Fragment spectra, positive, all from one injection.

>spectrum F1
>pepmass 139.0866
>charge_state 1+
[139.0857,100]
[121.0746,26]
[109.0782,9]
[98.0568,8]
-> Composition C7H11N2O+; not identified further. Estimated probability 0.96. Observed at 4.1 min.
Annotated peaks: 121.0746 = C7H9N2+ loss of H2O; 139.0857 = precursor

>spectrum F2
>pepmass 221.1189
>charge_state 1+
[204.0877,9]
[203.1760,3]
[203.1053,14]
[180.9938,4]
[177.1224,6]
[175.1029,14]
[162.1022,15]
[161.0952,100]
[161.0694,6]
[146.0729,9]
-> Composition C13H17O3+; not identified further. Estimated probability 1.00. Observed at 6.1 min.
Annotated peaks: 161.0952 = C11H13O+ loss of C2H4O2; 203.1053 = C13H15O2+ loss of H2O

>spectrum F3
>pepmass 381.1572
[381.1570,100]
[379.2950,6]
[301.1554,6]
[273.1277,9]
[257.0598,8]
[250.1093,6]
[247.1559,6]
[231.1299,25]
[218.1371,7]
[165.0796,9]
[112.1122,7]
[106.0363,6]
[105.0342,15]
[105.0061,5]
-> Not annotated. Observed at 4.5 min.

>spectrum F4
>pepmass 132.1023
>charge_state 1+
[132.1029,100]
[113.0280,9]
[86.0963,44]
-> Ion C6H14NO2+, likely [M+H]+ of C6H13NO2; structure open. Class: Carboxylic acids and derivatives. Estimated probability 0.92. Observed at 8.6 min.
Candidates for C6H13NO2 [M+H]+, with the chance of each: 0.17 Leucine, CC(C)CC(N)C(=O)O; 0.05 Isoleucine, CCC(C)C(N)C(=O)O; 0.03 N-Methylvaline, CNC(C(=O)O)C(C)C; 0.75 other
Annotated peaks: 86.0963 = C5H12N+ loss of CH2O2; 132.1029 = precursor

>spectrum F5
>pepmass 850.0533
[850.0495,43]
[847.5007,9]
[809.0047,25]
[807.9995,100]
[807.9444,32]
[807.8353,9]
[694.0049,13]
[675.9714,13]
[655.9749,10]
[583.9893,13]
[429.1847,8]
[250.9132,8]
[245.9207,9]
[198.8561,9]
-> Unknown. Observed at 8.2 min.

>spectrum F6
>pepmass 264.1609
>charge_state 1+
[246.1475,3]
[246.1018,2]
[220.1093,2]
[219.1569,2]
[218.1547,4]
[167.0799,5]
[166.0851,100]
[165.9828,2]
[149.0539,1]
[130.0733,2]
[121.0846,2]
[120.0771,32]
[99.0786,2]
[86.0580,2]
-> C15H21NO3, [M+H]+: Phe-C6:0 or an isomer (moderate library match). N(C(=O)CCCCC)C(Cc1ccccc1)C(=O)O. Observed at 4.3 min.
Annotated peaks: 99.0786 = C6H11O+; 121.0846 = C5H13O3+; 166.0851 = C9H12NO2+ loss of C6H10O; 218.1547 = C14H20NO+ loss of CH2O2

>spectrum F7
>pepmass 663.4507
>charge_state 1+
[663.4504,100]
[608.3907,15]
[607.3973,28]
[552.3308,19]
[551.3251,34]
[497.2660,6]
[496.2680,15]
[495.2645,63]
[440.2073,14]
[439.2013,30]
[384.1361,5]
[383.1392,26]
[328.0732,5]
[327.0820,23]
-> Putatively Tris(2,4-di-tert-butylphenyl)phosphate (C42H63O4P, [M+H]+): CC(C)(C)c1ccc(OP(=O)(Oc2ccc(C(C)(C)C)cc2C(C)(C)C)Oc2ccc(C(C)(C)C)cc2C(C)(C)C)c(C(C)(C)C)c1. Observed at 9.0 min.
Annotated peaks: 383.1392 = C22H24O4P+; 439.2013 = C26H32O4P+; 495.2645 = C30H40O4P+; 551.3251 = C34H48O4P+; 607.3973 = C38H56O4P+ loss of C4H8; 663.4504 = precursor

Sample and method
Sample origin: Staphylococcus capitis
Instrument: maXis
Study design: Staphylococcus strains isolated from healthy human skin were cultured and their extracts analysed by LC-MS/MS. The data were used to find non-ribosomal peptides (e.g. lugdunin) by matching spectra to genomes. Some extracts were cleaned with a phospholipid removal kit and others were not.
Preparation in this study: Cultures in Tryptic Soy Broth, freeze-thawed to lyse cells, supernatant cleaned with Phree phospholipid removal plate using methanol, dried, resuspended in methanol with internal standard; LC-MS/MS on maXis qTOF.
Sample: material: bacterial culture supernatant extract; extract: methanol; medium: Tryptic Soy Broth; setting: healthy human skin isolate
Dataset: Staphylococcus healthy skin isolates
